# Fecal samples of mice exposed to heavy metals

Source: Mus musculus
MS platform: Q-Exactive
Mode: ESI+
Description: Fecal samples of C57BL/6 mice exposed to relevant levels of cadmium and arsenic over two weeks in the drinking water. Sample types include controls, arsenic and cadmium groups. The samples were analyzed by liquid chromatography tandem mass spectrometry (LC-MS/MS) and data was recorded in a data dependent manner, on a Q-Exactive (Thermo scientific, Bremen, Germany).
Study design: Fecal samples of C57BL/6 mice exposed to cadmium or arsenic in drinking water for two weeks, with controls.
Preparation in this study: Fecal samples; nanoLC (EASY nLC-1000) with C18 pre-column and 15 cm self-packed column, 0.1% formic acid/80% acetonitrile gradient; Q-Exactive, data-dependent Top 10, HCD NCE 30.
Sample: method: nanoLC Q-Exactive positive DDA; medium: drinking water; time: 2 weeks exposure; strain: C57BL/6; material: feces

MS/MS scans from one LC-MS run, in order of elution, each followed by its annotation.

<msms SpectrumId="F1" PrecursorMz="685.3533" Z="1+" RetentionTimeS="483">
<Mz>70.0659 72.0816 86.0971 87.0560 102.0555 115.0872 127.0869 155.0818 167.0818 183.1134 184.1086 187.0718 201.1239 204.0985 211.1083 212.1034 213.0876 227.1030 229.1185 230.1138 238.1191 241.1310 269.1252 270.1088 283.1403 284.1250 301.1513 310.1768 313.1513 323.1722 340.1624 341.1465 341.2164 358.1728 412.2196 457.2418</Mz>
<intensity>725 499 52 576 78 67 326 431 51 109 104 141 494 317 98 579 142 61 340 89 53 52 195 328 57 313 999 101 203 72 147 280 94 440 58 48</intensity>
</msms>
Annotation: Main product ions: 212.1034 C9H14N3O3+, 70.0659 C4H8N+. Likely formula C29H48N8O11 ([M+H]+, ion C29H49N8O11+). Likely class: Carboxylic acids and derivatives. Confidence 0.95.

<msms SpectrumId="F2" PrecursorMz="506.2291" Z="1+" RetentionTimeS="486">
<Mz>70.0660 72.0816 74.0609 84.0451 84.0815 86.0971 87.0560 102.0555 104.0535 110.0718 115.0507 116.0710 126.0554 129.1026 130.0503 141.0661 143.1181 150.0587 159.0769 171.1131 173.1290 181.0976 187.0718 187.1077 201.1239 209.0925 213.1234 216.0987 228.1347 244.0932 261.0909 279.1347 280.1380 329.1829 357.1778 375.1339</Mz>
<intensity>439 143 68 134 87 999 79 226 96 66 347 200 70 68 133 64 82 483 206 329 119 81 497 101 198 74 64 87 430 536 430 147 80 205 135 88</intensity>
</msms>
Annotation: Fragment formulas: 244.0932 C9H14N3O5+, 86.0971 C5H12N+. Likely formula C20H35N5O8S ([M+H]+, ion C20H36N5O8S+). Likely class: Polypeptides. Confidence 0.99.

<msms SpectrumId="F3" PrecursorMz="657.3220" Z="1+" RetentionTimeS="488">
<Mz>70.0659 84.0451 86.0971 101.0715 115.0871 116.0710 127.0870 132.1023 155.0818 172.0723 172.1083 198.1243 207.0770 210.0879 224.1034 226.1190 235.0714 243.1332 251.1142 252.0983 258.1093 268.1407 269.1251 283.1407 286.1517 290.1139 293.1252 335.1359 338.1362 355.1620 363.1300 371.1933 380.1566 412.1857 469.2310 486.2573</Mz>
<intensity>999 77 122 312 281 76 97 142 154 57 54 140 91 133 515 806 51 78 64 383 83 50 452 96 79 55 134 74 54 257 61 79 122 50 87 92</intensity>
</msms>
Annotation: Main product ions: 226.1190 C10H16N3O3+, 70.0659 C4H8N+. Likely formula C27H44N8O11 ([M+H]+, ion C27H45N8O11+). Likely class: Polypeptides. Confidence 0.92.

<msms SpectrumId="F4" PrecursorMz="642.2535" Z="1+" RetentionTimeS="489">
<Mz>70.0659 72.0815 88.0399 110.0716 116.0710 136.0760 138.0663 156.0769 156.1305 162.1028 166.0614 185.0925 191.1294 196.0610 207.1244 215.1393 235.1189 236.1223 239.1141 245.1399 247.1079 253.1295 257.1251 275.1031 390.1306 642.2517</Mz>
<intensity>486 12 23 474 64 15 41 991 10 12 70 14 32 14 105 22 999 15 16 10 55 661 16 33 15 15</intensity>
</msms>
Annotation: Fragments: 156.0769 C6H10N3O2+, 110.0716 C5H8N3+, 70.0659 C4H8N+. The ion is C29H36N7O10+. Likely class: Polypeptides. Confidence 0.98.

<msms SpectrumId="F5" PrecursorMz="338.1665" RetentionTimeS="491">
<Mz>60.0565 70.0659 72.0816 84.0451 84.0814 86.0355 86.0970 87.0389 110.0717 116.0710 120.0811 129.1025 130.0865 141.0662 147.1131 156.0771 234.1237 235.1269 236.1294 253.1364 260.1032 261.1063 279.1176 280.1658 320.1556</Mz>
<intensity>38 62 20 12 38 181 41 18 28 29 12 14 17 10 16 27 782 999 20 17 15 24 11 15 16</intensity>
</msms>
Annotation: No confident match or formula.

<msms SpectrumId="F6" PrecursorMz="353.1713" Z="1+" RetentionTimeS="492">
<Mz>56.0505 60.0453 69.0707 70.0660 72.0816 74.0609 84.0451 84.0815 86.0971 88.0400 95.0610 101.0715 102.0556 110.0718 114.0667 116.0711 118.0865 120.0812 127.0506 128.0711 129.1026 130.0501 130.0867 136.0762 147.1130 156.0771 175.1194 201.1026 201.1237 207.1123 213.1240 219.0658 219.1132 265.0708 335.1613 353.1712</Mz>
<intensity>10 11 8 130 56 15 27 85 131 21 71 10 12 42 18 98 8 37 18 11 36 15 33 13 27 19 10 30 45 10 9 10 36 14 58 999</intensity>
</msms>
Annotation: Peaks explained: 86.0971 C5H12N+, 70.0660 C4H8N+. Formula only (level 4): C17H24N2O6, [M+H]+.

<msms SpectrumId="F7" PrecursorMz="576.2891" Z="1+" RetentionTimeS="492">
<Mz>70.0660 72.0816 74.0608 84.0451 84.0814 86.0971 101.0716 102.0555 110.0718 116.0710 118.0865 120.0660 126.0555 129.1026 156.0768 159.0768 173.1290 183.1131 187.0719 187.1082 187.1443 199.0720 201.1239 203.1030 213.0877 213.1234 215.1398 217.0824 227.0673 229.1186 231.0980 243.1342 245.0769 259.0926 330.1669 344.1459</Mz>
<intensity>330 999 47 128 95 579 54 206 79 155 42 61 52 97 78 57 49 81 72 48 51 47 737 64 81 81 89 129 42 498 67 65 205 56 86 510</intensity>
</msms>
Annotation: Fragment formulas: 201.1239 C9H17N2O3+, 86.0971 C5H12N+, 72.0816 C4H10N+. Likely formula C24H41N5O11 ([M+H]+, ion C24H42N5O11+). Confidence 0.96.

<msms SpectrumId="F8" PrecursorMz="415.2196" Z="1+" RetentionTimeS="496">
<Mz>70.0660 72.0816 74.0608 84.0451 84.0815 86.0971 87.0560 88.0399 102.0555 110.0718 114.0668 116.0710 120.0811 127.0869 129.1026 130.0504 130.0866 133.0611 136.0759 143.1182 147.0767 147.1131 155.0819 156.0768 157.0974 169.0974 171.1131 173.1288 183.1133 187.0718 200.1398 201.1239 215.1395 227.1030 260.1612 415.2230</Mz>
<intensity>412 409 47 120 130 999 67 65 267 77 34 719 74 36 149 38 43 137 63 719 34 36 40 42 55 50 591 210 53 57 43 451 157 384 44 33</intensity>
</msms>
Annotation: Fragments: 143.1182 C7H15N2O+, 86.0971 C5H12N+. Likely formula C18H30N4O7 ([M+H]+, ion C18H31N4O7+). Confidence 0.93.

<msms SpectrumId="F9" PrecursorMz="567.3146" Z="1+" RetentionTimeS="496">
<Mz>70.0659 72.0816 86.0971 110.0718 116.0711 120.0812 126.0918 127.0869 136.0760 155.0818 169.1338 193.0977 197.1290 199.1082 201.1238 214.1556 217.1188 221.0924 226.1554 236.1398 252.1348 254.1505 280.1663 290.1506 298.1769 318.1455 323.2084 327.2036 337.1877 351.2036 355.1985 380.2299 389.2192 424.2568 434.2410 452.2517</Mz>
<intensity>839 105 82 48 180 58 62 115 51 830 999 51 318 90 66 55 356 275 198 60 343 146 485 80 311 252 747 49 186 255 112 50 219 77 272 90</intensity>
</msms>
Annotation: Fragments: 169.1338 C9H17N2O+, 155.0818 C7H11N2O2+, 70.0659 C4H8N+. Likely formula C26H42N6O8 ([M+H]+, ion C26H43N6O8+). Likely class: Polypeptides. Confidence 0.99.
Candidates for C26H42N6O8 [M+H]+, with the chance of each: CC(C)C(NC(=O)C1CCCN1C(=O)CNC(=O)C1CCCN1)C(=O)NC(C(=O)N1CCCC1C(=O)O)C(C)O (in silico): 21% | something else: 79%

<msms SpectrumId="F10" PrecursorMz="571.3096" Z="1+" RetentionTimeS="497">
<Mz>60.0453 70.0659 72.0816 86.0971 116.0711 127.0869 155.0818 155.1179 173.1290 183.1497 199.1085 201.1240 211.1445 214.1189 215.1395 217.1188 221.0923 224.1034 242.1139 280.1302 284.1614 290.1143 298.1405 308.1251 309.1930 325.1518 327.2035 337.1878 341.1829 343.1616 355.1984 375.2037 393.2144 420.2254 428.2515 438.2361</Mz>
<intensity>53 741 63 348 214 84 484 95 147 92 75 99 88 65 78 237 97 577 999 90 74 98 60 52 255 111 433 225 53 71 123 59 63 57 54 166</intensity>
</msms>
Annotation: Fragment formulas: 242.1139 C10H16N3O4+, 224.1034 C10H14N3O3+, 155.0818 C7H11N2O2+, 70.0659 C4H8N+. Likely formula C25H42N6O9 ([M+H]+, ion C25H43N6O9+). Likely class: Polypeptides. Confidence 0.99.

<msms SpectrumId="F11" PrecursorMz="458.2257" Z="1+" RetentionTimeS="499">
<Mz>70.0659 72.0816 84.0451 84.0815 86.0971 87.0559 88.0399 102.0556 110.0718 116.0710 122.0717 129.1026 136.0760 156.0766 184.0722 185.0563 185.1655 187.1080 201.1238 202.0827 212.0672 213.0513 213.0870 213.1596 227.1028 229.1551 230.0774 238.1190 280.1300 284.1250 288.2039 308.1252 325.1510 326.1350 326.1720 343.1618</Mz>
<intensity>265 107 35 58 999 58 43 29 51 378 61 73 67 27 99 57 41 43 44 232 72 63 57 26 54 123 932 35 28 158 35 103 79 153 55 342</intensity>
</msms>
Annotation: Peaks explained: 343.1618 C14H23N4O6+, 230.0774 C8H12N3O5+, 202.0827 C7H12N3O4+, 116.0710 C5H10NO2+, 86.0971 C5H12N+, 70.0659 C4H8N+. Likely formula C19H31N5O8 ([M+H]+, ion C19H32N5O8+). Confidence 0.98.

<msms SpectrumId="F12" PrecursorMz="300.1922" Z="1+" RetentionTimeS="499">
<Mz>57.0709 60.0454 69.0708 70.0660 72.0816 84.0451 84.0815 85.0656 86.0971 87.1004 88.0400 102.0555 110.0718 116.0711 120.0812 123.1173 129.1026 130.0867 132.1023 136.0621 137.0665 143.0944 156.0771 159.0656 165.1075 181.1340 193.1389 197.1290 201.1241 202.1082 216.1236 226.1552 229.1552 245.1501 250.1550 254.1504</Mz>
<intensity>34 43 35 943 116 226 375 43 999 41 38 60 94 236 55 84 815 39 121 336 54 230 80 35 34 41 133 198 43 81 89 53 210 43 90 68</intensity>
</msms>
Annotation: Fragment formulas: 129.1026 C6H13N2O+, 86.0971 C5H12N+, 84.0815 C5H10N+, 70.0660 C4H8N+. Likely formula C14H25N3O4 ([M+H]+, ion C14H26N3O4+). Confidence 0.96.

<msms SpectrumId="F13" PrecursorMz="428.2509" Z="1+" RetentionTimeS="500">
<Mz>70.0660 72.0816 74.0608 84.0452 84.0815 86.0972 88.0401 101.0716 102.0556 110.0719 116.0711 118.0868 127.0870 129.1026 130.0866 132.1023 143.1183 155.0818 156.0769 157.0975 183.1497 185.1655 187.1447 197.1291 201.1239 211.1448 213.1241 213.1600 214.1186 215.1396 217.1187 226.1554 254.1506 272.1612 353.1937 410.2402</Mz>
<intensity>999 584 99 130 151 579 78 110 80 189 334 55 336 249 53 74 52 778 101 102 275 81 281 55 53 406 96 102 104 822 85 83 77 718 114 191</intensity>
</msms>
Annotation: Assigned ions: 215.1396 C10H19N2O3+, 70.0660 C4H8N+. Likely formula C19H33N5O6 ([M+H]+, ion C19H34N5O6+). Likely class: Polypeptides. Confidence 0.98.
Candidates for C19H33N5O6 [M+H]+, with the chance of each: CC(C)C(NC(=O)C1CCCN1C(=O)CNC(=O)C(NC(=O)CN)C(C)C)C(=O)O (in silico): 19% | something else: 81%

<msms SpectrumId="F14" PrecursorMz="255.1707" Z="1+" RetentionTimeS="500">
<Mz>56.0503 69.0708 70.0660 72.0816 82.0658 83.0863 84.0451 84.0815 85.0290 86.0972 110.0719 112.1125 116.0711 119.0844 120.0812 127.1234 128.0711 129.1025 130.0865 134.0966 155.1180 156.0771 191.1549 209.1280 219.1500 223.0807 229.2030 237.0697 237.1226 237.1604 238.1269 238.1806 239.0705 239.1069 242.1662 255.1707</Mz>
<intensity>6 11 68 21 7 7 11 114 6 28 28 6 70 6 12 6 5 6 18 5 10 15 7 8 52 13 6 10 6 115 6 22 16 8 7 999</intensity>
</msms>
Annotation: Fragment formulas: 237.1604 C13H21N2O2+, 84.0815 C5H10N+. The ion is C13H23N2O3+. Likely class: Carboxylic acids and derivatives. Confidence 0.94.

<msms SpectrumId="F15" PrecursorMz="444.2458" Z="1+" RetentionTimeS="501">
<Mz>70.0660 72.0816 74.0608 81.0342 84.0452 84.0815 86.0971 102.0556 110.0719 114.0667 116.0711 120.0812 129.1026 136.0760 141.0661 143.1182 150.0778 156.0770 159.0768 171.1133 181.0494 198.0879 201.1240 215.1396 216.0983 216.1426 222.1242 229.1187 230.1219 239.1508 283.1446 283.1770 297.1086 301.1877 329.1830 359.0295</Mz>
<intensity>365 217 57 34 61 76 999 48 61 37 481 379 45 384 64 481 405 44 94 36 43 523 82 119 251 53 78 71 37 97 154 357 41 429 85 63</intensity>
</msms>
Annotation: Assigned ions: 198.0879 C8H12N3O3+, 116.0711 C5H10NO2+, 86.0971 C5H12N+. Likely formula C19H33N5O7 ([M+H]+, ion C19H34N5O7+). Confidence 0.99.

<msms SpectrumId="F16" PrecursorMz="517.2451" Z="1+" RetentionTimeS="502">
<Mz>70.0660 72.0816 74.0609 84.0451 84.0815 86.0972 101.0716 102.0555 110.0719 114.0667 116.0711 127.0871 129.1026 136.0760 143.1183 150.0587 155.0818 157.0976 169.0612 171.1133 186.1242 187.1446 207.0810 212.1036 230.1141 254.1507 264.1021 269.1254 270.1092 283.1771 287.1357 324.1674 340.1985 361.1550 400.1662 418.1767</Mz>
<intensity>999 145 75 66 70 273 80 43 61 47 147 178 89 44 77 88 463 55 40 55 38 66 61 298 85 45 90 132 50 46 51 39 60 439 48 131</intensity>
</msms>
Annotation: Main product ions: 155.0818 C7H11N2O2+, 70.0660 C4H8N+. Likely formula C21H36N6O7S ([M+H]+, ion C21H37N6O7S+). Likely class: Polypeptides. Confidence 0.99.
Candidates for C21H36N6O7S [M+H]+, with the chance of each: CSCCC(NC(=O)CNC(=O)CNC(=O)C1CCCN1C(=O)CNC(=O)C(N)C(C)C)C(=O)O (in silico): 11% | something else: 89%

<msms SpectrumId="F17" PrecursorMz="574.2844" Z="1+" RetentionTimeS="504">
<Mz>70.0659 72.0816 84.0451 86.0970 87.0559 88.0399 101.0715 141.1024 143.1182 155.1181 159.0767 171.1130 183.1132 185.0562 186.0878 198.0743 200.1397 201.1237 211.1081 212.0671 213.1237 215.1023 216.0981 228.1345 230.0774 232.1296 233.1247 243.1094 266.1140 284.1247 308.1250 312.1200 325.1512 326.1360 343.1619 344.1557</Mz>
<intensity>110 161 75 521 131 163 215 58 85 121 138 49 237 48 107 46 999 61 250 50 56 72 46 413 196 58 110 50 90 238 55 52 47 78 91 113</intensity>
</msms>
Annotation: Main product ions: 228.1345 C10H18N3O3+, 211.1081 C10H15N2O3+, 200.1397 C9H18N3O2+, 86.0970 C5H12N+. Likely formula C23H39N7O10 ([M+H]+, ion C23H40N7O10+). Likely class: Carboxylic acids and derivatives. Confidence 0.93.

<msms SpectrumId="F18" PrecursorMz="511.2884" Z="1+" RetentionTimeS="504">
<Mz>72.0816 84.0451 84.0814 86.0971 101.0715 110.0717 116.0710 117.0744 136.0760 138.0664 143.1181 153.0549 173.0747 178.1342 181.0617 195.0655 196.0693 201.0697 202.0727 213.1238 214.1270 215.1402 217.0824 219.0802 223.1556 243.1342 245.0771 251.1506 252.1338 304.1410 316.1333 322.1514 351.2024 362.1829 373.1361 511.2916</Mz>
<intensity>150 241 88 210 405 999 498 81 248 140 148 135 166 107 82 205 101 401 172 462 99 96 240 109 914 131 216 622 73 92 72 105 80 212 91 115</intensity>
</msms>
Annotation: Assigned ions: 213.1238 C10H17N2O3+, 136.0760 C8H10NO+, 116.0710 C5H10NO2+, 110.0717 C5H8N3+, 101.0715 C4H9N2O+, 84.0451 C4H6NO+. Likely formula C23H38N6O7 ([M+H]+, ion C23H39N6O7+). Likely class: Polypeptides. Confidence 0.97.
